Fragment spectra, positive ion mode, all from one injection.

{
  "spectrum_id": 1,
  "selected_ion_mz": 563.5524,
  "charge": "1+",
  "msms": [[81.070, 13, "C6H9+"], [83.086, 36, "C6H11+"], [93.069, 14, "C7H9+"], [95.085, 16, "C7H11+"], [97.101, 27, "C7H13+"], [107.085, 13, "C8H11+"], [247.242, 15, "C18H31+"], [265.253, 22, "C18H33O+"], [282.280, 100, "C18H36NO+"], [283.284, 16]]
}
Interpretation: The ion is C36H71N2O2+. Class: Fatty Acyls. tR 4.8 min.

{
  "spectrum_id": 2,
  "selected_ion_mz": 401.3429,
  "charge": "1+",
  "msms": [[81.071, 73, "C6H9+"], [95.086, 59, "C7H11+"], [97.065, 24, "C6H9O+"], [109.064, 22, "C7H9O+"], [109.101, 33, "C8H13+"], [121.067, 22], [147.113, 23], [173.137, 20], [383.334, 32, "C27H43O+"], [401.340, 100, "precursor"]]
}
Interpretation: The ion is C27H45O2+. Class: Steroids and steroid derivatives. tR 5.3 min.
Chance of each structure for C27H44O2 [M+H]+: alfacalcidol, C=C1C(=CC=C2CCCC3(C)C2CCC3C(C)CCCC(C)C)CC(O)CC1O, p=0.25; 7-Oxocholesterol, CC(C)CCCC(C)C1CCC2C3C(=O)C=C4CC(O)CCC4(C)C3CCC12C, p=0.05; 25-epoxycholesterol, CC(CCC1OC1(C)C)C1CCC2C3CC=C4CC(O)CCC4(C)C3CCC12C, p=0.03; something else, p=0.67

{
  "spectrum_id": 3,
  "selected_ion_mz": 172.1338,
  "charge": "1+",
  "msms": [[79.055, 45, "C6H7+"], [80.061, 25], [81.071, 100, "C6H9+"], [83.049, 16, "C5H7O+"], [83.085, 41, "C6H11+"], [86.062, 15, "C4H8NO+"], [97.041, 16], [105.047, 19], [109.102, 100, "C8H13+"], [155.105, 18]]
}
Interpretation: Likely formula C9H17NO2 ([M+H]+, ion C9H18NO2+). tR 4.4 min.
Chance of each structure for C9H17NO2 [M+H]+: 4-(2-aminoethyl)cyclohexane-1-carboxylic acid, NCCC1CCC(C(=O)O)CC1, p=0.11; something else, p=0.89

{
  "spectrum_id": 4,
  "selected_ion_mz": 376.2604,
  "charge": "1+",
  "msms": [[125.070, 9, "C6H9N2O+"], [208.145, 7, "C11H18N3O+"], [209.131, 14], [218.128, 11, "C12H16N3O+"], [219.112, 5, "C12H15N2O2+"], [275.174, 9, "C16H23N2O2+"], [292.202, 26, "C16H26N3O2+"], [293.188, 14], [302.188, 12, "C17H24N3O2+"], [376.261, 100, "precursor"]]
}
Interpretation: The ion is C21H34N3O3+. Class: Benzene and substituted derivatives. May be an in-source fragment. tR 3.9 min.

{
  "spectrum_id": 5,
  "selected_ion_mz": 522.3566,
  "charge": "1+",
  "msms": [[81.070, 2], [86.097, 43, "C5H12N+"], [98.984, 7, "H4O4P+"], [104.107, 10, "C5H14NO+"], [125.000, 40, "C2H6O4P+"], [166.064, 2], [184.074, 100, "C5H15NO4P+"], [185.076, 5], [520.334, 2], [522.356, 7, "precursor"]]
}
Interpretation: LPC 18:1, C26H52NO7P, [M+H]+; lysophosphatidylcholine by its class-specific fragments. tR 4.1 min.

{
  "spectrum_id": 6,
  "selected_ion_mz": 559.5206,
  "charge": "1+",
  "msms": [[79.055, 28, "C6H7+"], [81.070, 100, "C6H9+"], [83.085, 52, "C6H11+"], [91.054, 30, "C7H7+"], [95.085, 96, "C7H11+"], [109.102, 59, "C8H13+"], [119.085, 30, "C9H11+"], [245.225, 27], [263.234, 62], [280.262, 98, "C18H34NO+"]]
}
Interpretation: The ion is C36H67N2O2+. tR 4.6 min.

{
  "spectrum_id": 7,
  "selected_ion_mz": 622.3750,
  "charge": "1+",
  "msms": [[81.071, 2], [86.096, 29, "C5H12N+"], [87.099, 5], [98.985, 2], [104.108, 4, "C5H14NO+"], [125.000, 28, "C2H6O4P+"], [166.062, 2], [184.074, 100], [185.078, 7], [622.375, 4, "precursor"]]
}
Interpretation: The ion is C30H57NO10P+. Class: Glycerophospholipids. tR 4.3 min.

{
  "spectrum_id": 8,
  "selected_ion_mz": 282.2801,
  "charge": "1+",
  "msms": [[79.054, 48, "C6H7+"], [81.069, 62, "C6H9+"], [83.085, 81, "C6H11+"], [93.069, 34, "C7H9+"], [95.086, 41, "C7H11+"], [97.065, 24], [97.101, 36, "C7H13+"], [135.117, 29, "C10H15+"], [149.135, 22], [282.279, 100, "precursor"]]
}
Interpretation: Tentative: FA 18:1 amide (C18H35NO, [M+H]+). The chain is known only by its carbons and double bonds. Compound class: fatty acid amide. tR 5.0 min.

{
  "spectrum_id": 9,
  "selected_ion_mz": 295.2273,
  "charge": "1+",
  "msms": [[79.055, 76, "C6H7+"], [81.071, 100, "C6H9+"], [83.085, 22, "C6H11+"], [91.053, 44, "C7H7+"], [93.069, 35, "C7H9+"], [95.048, 19, "C6H7O+"], [95.085, 21, "C7H11+"], [97.066, 17, "C6H9O+"], [109.102, 26, "C8H13+"], [277.221, 33]]
}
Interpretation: Level 4: C18H31O3+. tR 4.1 min.

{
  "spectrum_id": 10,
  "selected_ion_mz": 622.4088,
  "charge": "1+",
  "msms": [[86.097, 39, "C5H12N+"], [104.108, 4], [105.070, 2], [125.000, 32, "C2H6O4P+"], [154.122, 2], [184.073, 100, "C5H15NO4P+"], [185.075, 6], [619.439, 7], [620.440, 3], [622.407, 6, "precursor"]]
}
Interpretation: Likely formula C31H61NO9P ([M]+, ion C31H61NO9P+). Class: Glycerophospholipids. tR 4.5 min.

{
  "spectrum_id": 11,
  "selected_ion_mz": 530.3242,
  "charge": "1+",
  "msms": [[79.054, 88, "C6H7+"], [81.069, 77, "C6H9+"], [91.054, 100, "C7H7+"], [93.068, 55, "C7H9+"], [95.085, 70, "C7H11+"], [119.084, 33, "C9H11+"], [121.065, 24, "C8H9O+"], [184.071, 26], [389.307, 63, "C25H41O3+"], [390.315, 32, "C21H45NO3P+"]]
}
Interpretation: The ion is C27H49NO7P+. Class: Glycerophospholipids. tR 4.1 min.

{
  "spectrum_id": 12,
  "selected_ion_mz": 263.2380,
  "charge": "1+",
  "msms": [[77.037, 12, "C6H5+"], [79.053, 48, "C6H7+"], [80.064, 9], [81.069, 100, "C6H9+"], [82.072, 10], [91.054, 9, "C7H7+"], [93.070, 56, "C7H9+"], [95.086, 46, "C7H11+"], [121.101, 13, "C9H13+"], [131.089, 16]]
}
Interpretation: The ion is C18H31O+. tR 4.6 min.

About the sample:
Species: Mus musculus
Acquired on: maXis
Study design: Mice were infected with Leishmania major in the footpad, and infected and uninfected footpad tissue was collected to profile host metabolite changes in cutaneous leishmaniasis. Tissue was extracted with aqueous and organic solvents and analysed by untargeted LC-MS/MS.
Material: footpad tissue
Dataset: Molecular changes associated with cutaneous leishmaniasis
